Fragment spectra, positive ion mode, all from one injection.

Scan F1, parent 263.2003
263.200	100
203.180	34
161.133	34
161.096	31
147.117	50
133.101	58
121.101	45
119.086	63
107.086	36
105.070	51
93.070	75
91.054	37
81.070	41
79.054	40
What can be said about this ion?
The ion is C17H27O2+. Retention time: 345 s.
Fragment ions: 79.054 C6H7+ | 81.070 C6H9+ | 91.054 C7H7+ | 93.070 C7H9+ | 105.070 C8H9+ | 107.086 C8H11+ | 119.086 C9H11+ | 121.101 C9H13+ | 133.101 C10H13+ | 147.117 C11H15+ | 161.096 C11H13O+ | 161.133 C12H17+ | 203.180 C15H23+ (C2H4O2 lost) | 263.200 precursor

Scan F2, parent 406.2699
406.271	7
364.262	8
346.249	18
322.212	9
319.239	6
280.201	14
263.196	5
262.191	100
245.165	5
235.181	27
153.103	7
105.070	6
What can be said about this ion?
The ion is C22H36N3O4+. Retention time: 334 s.
Fragment ions: 105.070 C8H9+ | 153.103 C8H13N2O+ | 235.181 C14H23N2O+ | 245.165 C15H21N2O+ | 262.191 C15H24N3O+ | 280.201 C15H26N3O2+ | 319.239 C19H31N2O2+ (C3H5NO2 lost) | 322.212 C17H28N3O3+ (C5H8O lost) | 346.249 C20H32N3O2+ (C2H4O2 lost) | 406.271 precursor

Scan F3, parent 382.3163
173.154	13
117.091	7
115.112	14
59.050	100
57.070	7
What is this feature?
C19H44NO6+; most likely C19H40O6 as [M+NH4]+. No structure assigned. Retention time: 335 s.
Structure candidates for C19H40O6 [M+NH4]+, most likely first: 0.21 5,8,11,14-tetramethyl-4,7,10,13,16-pentaoxaicosan-2-ol, CCCCOCC(C)OCC(C)OCC(C)OCC(C)OCC(C)O | 0.10 CCCCOC(C)COC(C)COC(C)COC(C)COC(C)CO | 0.06 CC(C)COC(C)COC(C)COC(C)COC(C)COC(C)CO | 0.63 not listed
Fragment ions: 57.070 C4H9+ | 59.050 C3H7O+ | 115.112 C7H15O+ | 117.091 C6H13O2+ | 173.154 C10H21O2+

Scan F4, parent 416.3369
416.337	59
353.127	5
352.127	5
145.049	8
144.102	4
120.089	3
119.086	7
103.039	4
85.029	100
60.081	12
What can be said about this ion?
[M+H]+ of CAR 16:0;O, C23H45NO5 (rule-based lipid annotation). Retention time: 356 s.
Fragment ions: 60.081 C3H10N+ | 85.029 C4H5O2+ | 119.086 C9H11+ | 145.049 C6H9O4+ | 416.337 precursor

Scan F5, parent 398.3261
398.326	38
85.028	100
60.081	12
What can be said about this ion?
CAR 16:1, C23H43NO4, [M+H]+; acylcarnitine by its class-specific fragments. Retention time: 372 s.
Fragment ions: 60.081 C3H10N+ | 85.028 C4H5O2+ | 398.326 precursor

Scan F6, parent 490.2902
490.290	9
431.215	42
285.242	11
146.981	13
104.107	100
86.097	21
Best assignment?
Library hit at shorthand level: LPC 14:0 | C22H46NO7P | [M+Na]+. Branching and the place of the chain on the backbone are not determined. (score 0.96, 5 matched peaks). Retention time: 337 s.
Fragment ions: 86.097 C5H12N+ | 104.107 C5H14NO+ | 146.981 C2H5NaO4P+ | 285.242 C17H33O3+ | 431.215 C19H37NaO7P+ (C3H9N lost) | 490.290 precursor

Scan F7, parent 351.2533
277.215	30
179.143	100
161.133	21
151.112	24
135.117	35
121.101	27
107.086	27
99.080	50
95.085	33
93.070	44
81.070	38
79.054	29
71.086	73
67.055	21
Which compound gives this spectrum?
The ion is C21H35O4+. Retention time: 362 s.
Fragment ions: 67.055 C5H7+ | 71.086 C5H11+ | 79.054 C6H7+ | 81.070 C6H9+ | 93.070 C7H9+ | 95.085 C7H11+ | 99.080 C6H11O+ | 107.086 C8H11+ | 121.101 C9H13+ | 135.117 C10H15+ | 151.112 C10H15O+ | 161.133 C12H17+ | 179.143 C12H19O+ | 277.215 C18H29O2+ (C3H6O2 lost)

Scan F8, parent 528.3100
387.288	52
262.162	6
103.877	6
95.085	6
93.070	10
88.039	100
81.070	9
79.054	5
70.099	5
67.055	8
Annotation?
[M+H]+ of LPE 22:5, C27H46NO7P (rule-based lipid annotation). Retention time: 365 s.
Fragment ions: 67.055 C5H7+ | 79.054 C6H7+ | 81.070 C6H9+ | 88.039 C3H6NO2+ | 93.070 C7H9+ | 95.085 C7H11+ | 387.288 C25H39O3+

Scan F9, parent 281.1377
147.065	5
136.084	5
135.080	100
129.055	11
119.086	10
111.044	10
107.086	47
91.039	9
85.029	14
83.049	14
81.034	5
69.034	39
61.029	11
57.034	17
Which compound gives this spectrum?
The ion is C15H21O5+. Retention time: 333 s.
Structure candidates for C15H22O6 [M+H-H2O]+, most likely first: 0.27 Cc1ccc(C2OC(CO)C(O)C(C(O)CO)O2)cc1C | 0.09 Cc1ccc(C2OCC(O)C(C(O)C(O)CO)O2)cc1C | 0.07 Cc1ccc(C2OCC(O)C(C(O)C(O)CO)O2)c(C)c1 | 0.57 not listed
Fragment ions: 57.034 C3H5O+ | 61.029 C2H5O2+ | 69.034 C4H5O+ | 81.034 C5H5O+ | 83.049 C5H7O+ | 85.029 C4H5O2+ | 91.039 C3H7O3+ | 107.086 C8H11+ | 111.044 C6H7O2+ | 119.086 C9H11+ | 129.055 C6H9O3+ | 135.080 C9H11O+ | 147.065 C6H11O4+

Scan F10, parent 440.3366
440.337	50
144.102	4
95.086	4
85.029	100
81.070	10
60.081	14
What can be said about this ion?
acylcarnitine; CAR 18:2;O; C25H45NO5; [M+H]+. Only the carbons, unsaturation and extra oxygens of the chain are known. Retention time: 346 s.
Fragment ions: 60.081 C3H10N+ | 81.070 C6H9+ | 85.029 C4H5O2+ | 95.086 C7H11+ | 440.337 precursor

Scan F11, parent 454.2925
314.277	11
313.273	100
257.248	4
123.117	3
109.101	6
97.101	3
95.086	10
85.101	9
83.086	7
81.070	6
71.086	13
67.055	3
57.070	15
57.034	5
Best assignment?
Lipid: LPE 16:0 (C21H44NO7P, [M+H]+). Retention time: 364 s.
Fragment ions: 57.034 C3H5O+ | 57.070 C4H9+ | 71.086 C5H11+ | 81.070 C6H9+ | 83.086 C6H11+ | 85.101 C6H13+ | 95.086 C7H11+ | 109.101 C8H13+ | 313.273 C19H37O3+

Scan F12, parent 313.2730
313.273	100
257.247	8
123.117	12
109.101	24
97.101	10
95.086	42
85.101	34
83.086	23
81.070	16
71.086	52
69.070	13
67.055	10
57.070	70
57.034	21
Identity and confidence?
The ion is C19H37O3+. May be an in-source fragment. Retention time: 364 s.
Fragment ions: 57.034 C3H5O+ | 57.070 C4H9+ | 67.055 C5H7+ | 69.070 C5H9+ | 71.086 C5H11+ | 81.070 C6H9+ | 83.086 C6H11+ | 85.101 C6H13+ | 95.086 C7H11+ | 97.101 C7H13+ | 109.101 C8H13+ | 123.117 C9H15+ | 257.247 C16H33O2+ (C3H4O lost) | 313.273 precursor

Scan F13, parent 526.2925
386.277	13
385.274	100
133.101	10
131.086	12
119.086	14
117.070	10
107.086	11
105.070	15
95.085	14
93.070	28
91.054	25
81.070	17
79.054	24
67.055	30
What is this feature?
Level 3: LPE 22:6 | C27H44NO7P | [M+H]+. Retention time: 356 s.
Fragment ions: 67.055 C5H7+ | 79.054 C6H7+ | 81.070 C6H9+ | 91.054 C7H7+ | 93.070 C7H9+ | 95.085 C7H11+ | 105.070 C8H9+ | 107.086 C8H11+ | 117.070 C9H9+ | 119.086 C9H11+ | 131.086 C10H11+ | 133.101 C10H13+ | 385.274 C25H37O3+

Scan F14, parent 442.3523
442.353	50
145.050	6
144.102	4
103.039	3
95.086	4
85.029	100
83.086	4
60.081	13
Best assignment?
Fragments are those of a acylcarnitine. Mass fits CAR 18:1;O, C25H47NO5, as [M+H]+. Retention time: 368 s.
Fragment ions: 60.081 C3H10N+ | 83.086 C6H11+ | 85.029 C4H5O2+ | 145.050 C6H9O4+ | 442.353 precursor

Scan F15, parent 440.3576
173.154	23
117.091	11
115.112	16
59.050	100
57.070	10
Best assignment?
C22H50NO7+; most likely C22H46O7 as [M+NH4]+. No structure assigned. Class: Organooxygen compounds. Retention time: 361 s.
Structure candidates for C22H46O7 [M+NH4]+, most likely first: 0.29 CCCCOCC(C)OCC(C)OCC(C)OCC(C)OCC(C)OCC(C)O | 0.18 CCCCOC(C)COC(C)COC(C)COC(C)COC(C)COC(C)CO | 0.04 CC(C)COC(C)COC(C)COC(C)COC(C)COC(C)COC(C)CO | 0.49 not listed
Fragment ions: 57.070 C4H9+ | 59.050 C3H7O+ | 115.112 C7H15O+ | 117.091 C6H13O2+ | 173.154 C10H21O2+

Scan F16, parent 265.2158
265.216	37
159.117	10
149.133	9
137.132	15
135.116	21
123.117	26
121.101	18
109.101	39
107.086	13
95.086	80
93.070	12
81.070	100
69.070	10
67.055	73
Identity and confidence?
The ion is C17H29O2+. Retention time: 360 s.
Fragment ions: 67.055 C5H7+ | 69.070 C5H9+ | 81.070 C6H9+ | 93.070 C7H9+ | 95.086 C7H11+ | 107.086 C8H11+ | 109.101 C8H13+ | 121.101 C9H13+ | 123.117 C9H15+ | 135.116 C10H15+ | 137.132 C10H17+ | 149.133 C11H17+ | 265.216 precursor

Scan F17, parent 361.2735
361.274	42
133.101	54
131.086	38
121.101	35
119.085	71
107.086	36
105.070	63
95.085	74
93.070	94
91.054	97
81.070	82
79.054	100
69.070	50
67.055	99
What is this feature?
The ion is C23H37O3+. Retention time: 354 s.
Fragment ions: 67.055 C5H7+ | 69.070 C5H9+ | 79.054 C6H7+ | 81.070 C6H9+ | 91.054 C7H7+ | 93.070 C7H9+ | 95.085 C7H11+ | 105.070 C8H9+ | 107.086 C8H11+ | 119.085 C9H11+ | 121.101 C9H13+ | 131.086 C10H11+ | 133.101 C10H13+ | 361.274 precursor

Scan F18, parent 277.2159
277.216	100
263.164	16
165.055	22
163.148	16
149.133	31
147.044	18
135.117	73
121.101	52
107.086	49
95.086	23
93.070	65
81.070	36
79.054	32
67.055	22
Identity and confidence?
The ion is C18H29O2+. Class: Fatty Acyls. Retention time: 359 s.
Fragment ions: 67.055 C5H7+ | 79.054 C6H7+ | 81.070 C6H9+ | 93.070 C7H9+ | 95.086 C7H11+ | 107.086 C8H11+ | 121.101 C9H13+ | 135.117 C10H15+ | 149.133 C11H17+ | 163.148 C12H19+ | 277.216 precursor

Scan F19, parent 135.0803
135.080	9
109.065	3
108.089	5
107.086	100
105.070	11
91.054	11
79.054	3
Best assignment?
The ion is C9H11O+. Class: Benzene and substituted derivatives. Retention time: 333 s.
Fragment ions: 91.054 C7H7+ (C2H4O lost) | 105.070 C8H9+ (CH2O lost) | 107.086 C8H11+ (CO lost) | 135.080 precursor

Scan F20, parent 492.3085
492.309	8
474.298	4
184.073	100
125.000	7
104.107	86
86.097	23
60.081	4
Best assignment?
LPC 16:2, C24H46NO7P, [M+H]+; lysophosphatidylcholine by its class-specific fragments. Retention time: 329 s.
Fragment ions: 86.097 C5H12N+ | 104.107 C5H14NO+ | 125.000 C2H6O4P+ | 184.073 C5H15NO4P+ | 492.309 precursor

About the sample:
Organism or sample type: Mus musculus
Acquired on: Q Exactive
Preparation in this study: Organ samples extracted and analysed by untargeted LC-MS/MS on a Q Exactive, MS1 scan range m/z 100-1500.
Material: lung
Sex: female
Data set: ABX 3D Mouse Plates 22-28
